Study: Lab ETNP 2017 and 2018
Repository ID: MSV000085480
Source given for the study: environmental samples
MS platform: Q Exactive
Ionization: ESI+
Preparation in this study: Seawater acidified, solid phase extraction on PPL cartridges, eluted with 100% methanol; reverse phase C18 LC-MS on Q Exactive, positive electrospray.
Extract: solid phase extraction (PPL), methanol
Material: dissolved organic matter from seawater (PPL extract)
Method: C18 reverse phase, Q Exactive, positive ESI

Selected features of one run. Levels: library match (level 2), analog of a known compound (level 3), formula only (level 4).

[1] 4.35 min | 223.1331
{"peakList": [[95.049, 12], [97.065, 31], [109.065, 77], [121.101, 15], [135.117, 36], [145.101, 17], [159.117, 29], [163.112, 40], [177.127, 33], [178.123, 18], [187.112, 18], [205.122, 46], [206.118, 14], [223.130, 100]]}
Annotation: Unknown.

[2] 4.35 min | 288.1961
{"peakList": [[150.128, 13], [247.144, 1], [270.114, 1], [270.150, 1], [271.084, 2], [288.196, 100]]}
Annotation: The ion is C18H26NO2+.

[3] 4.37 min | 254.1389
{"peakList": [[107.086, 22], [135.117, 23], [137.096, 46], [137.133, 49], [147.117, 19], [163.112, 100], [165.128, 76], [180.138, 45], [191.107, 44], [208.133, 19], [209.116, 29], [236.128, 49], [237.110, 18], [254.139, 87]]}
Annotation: The ion is C13H20NO4+.

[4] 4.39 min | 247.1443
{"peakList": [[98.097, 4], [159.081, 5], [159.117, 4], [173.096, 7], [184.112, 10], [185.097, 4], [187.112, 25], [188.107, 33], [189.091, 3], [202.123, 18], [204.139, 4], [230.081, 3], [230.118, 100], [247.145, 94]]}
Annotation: The ion is C14H19N2O2+.

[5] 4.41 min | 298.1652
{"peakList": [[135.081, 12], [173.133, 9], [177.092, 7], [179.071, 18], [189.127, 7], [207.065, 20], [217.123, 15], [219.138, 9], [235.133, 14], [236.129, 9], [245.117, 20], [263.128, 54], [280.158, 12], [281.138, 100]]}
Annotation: C15H24NO5+; most likely C15H20O5 as [M+NH4]+. No structure assigned.

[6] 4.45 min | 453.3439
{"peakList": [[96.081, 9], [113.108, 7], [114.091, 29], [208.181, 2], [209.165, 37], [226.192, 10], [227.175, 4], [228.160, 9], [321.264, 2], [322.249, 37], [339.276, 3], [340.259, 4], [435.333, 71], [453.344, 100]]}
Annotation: The ion is C24H45N4O4+. Class: Lactams.

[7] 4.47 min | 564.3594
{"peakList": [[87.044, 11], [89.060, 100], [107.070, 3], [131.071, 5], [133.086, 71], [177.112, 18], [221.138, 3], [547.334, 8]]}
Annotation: Neutral formula C24H50O13 ([M+NH4]+); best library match dodecaethylene glycol, SMILES OCCOCCOCCOCCOCCOCCOCCOCCOCCOCCOCCOCCO.

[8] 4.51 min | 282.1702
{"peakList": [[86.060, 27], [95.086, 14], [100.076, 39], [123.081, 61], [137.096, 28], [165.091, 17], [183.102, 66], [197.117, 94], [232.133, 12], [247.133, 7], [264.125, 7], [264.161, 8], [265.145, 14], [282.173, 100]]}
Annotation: No confident match or formula.

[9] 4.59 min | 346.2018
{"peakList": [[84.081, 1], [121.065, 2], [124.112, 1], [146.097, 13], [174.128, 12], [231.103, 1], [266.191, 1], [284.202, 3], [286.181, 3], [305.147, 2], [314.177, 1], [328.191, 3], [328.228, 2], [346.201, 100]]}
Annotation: The ion is C20H28NO4+.

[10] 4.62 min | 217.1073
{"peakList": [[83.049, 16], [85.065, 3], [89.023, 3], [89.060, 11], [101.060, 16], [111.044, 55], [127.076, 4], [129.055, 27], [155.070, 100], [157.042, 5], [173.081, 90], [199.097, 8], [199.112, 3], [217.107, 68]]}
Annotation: The ion is C10H17O5+.

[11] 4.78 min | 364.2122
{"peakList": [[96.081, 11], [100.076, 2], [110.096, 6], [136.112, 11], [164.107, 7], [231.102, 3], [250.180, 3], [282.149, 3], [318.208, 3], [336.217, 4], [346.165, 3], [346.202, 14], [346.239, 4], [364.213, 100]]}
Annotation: The ion is C20H30NO5+.

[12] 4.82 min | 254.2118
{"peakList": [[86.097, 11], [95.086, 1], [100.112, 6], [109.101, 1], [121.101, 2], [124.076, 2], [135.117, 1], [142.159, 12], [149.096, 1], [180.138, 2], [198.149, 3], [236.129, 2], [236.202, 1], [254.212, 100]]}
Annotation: The ion is C15H28NO2+.

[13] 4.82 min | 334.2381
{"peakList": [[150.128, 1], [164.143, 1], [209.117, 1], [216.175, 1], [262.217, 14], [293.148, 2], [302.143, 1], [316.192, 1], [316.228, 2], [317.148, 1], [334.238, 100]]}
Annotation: The ion is C20H32NO3+.
Possible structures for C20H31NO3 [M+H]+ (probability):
ethyl 4-(undecanoylamino)benzoate, CCCCCCCCCCC(=O)Nc1ccc(C(=O)OCC)cc1 (0.20)
1-(2-hydroxy-5-nonylanilino)ethyl prop-2-enoate, C=CC(=O)OC(C)Nc1cc(CCCCCCCCC)ccc1O (0.03)
something else (0.77)

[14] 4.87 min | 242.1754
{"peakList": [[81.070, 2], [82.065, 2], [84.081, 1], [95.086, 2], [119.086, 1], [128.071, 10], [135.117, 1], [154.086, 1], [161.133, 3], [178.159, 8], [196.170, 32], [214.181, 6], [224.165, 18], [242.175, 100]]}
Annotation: C13H24NO3+; most likely C13H23NO3 as [M+H]+. No structure assigned.

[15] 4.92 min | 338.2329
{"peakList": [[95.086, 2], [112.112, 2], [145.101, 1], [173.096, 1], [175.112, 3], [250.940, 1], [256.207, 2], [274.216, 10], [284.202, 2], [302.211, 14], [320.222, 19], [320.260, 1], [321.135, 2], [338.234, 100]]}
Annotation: C19H32NO4+; most likely C19H31NO4 as [M+H]+. No structure assigned.

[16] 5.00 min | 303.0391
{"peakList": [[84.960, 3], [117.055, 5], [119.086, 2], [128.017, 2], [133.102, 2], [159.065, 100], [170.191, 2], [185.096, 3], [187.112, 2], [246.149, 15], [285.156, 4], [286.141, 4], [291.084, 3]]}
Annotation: Unknown.

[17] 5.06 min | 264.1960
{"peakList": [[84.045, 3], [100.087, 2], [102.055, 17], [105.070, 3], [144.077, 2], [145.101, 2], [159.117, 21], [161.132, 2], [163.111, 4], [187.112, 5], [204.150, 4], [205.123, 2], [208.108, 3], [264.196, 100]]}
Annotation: The ion is C16H26NO2+.

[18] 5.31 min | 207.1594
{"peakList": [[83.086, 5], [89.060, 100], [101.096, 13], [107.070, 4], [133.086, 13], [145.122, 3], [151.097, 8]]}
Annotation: The ion is C10H23O4+. Class: Organooxygen compounds.

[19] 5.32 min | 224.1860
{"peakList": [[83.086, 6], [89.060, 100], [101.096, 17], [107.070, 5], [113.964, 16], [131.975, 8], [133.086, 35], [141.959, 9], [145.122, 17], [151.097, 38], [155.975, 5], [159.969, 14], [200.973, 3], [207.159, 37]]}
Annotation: [M+NH4]+ of C10H22O4: Triethylene glycol monobutyl ether, CCCCOCCOCCOCCO. Class: Organooxygen compounds.
Possible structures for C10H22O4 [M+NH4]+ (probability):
Triethylene glycol monobutyl ether, CCCCOCCOCCOCCO (0.99)
something else (0.01)

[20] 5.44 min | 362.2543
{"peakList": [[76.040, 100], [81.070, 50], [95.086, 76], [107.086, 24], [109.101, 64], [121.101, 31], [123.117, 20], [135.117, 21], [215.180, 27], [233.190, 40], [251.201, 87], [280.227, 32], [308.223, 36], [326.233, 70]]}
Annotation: C18H36NO6+; most likely C18H35NO6 as [M+H]+. No structure assigned.
Possible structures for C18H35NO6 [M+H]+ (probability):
O=C(O)CNC(=O)CCCCCCCC(O)C(O)CCCCCCO (in silico) (0.16)
something else (0.84)

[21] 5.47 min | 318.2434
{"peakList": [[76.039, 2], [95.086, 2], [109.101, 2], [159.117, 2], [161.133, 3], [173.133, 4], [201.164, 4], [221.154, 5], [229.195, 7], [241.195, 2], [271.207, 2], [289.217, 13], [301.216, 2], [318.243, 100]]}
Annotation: C20H32NO2+; most likely C20H31NO2 as [M+H]+. No structure assigned.

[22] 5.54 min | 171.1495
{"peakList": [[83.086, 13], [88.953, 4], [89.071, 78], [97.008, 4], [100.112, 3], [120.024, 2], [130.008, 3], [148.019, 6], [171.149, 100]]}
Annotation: C9H19N2O+; most likely C9H18N2O as [M+H]+. No structure assigned.
Possible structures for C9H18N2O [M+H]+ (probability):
2-amino-N-cyclohexylpropanamide, CC(N)C(=O)NC1CCCCC1 (0.08)
2-(methylamino)-N-(1-methylcyclopentyl)acetamide, CNCC(=O)NC1(C)CCCC1 (0.04)
1-Cyclohexyl-3-ethylurea, CCNC(=O)NC1CCCCC1 (0.04)
something else (0.84)

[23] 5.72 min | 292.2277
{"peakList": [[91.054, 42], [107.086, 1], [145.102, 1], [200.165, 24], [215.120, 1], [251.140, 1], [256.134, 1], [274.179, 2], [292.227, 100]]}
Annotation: C18H30NO2+; most likely C18H30NO2 as [M]+. No structure assigned. Class: Benzene and substituted derivatives.
Possible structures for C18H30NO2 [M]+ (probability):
C[N+](C)(CCCCCCCCC(=O)O)Cc1ccccc1 (in silico) (0.21)
something else (0.79)

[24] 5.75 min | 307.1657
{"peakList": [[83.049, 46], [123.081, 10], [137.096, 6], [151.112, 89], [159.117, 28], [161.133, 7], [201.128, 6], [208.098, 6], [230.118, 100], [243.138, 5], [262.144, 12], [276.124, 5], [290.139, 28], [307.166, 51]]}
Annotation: The ion is C16H23N2O4+.

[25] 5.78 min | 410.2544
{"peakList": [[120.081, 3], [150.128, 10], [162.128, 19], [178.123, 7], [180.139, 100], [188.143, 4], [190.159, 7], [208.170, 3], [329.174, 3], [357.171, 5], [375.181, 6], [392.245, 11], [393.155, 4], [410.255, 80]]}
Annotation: Best ion formula, uncertain: C22H36NO6+.

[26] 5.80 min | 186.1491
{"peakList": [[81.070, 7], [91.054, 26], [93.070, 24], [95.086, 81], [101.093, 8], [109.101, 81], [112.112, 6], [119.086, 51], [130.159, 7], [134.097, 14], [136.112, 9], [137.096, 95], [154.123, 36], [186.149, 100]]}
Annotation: The ion is C10H20NO2+.

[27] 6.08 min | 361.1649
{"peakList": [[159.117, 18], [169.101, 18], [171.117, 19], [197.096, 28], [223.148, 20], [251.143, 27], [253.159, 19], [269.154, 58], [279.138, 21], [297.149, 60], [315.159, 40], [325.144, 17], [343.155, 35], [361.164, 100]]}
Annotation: C20H25O6+; most likely C20H24O6 as [M+H]+. No structure assigned.
Possible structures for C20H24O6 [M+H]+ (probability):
C=C1C2CC3OC(=O)C4C(C)(C)CCC5OC(=O)C(C2)(C1O)C3C54C=O (0.05)
C=C1CCC2C3(C)CCCC24C(OC3=O)OC(C2=CC(=O)OC2O)CC14 (0.05)
something else (0.90)

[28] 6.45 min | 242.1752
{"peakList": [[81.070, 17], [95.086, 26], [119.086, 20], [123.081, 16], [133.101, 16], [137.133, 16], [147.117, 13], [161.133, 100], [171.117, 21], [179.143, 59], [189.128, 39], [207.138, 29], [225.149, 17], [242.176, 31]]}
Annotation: The ion is C13H24NO3+.

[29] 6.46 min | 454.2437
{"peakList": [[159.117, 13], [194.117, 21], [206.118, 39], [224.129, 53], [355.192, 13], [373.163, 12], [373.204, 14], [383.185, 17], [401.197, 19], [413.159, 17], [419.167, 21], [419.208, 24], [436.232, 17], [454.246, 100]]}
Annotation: The ion is C23H36NO8+.

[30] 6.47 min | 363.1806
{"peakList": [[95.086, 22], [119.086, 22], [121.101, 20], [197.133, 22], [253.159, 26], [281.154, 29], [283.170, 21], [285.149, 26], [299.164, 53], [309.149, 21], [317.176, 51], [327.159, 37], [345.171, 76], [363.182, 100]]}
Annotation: C20H27O6+; most likely C20H26O6 as [M+H]+. No structure assigned.

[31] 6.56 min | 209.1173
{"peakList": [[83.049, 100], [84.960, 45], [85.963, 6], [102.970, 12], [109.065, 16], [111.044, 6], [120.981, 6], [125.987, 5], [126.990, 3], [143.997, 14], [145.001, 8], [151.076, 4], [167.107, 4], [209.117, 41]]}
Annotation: The ion is C12H17O3+.

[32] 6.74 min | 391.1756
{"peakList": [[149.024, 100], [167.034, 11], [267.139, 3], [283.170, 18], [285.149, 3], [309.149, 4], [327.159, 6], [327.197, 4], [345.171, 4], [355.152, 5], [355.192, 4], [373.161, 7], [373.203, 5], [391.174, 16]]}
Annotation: C21H27O7+; most likely C21H26O7 as [M+H]+. No structure assigned.

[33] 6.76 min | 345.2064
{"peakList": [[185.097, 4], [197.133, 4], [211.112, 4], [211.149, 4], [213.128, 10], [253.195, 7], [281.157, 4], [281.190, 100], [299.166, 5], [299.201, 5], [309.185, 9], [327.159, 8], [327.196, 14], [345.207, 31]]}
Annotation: The ion is C21H29O4+.
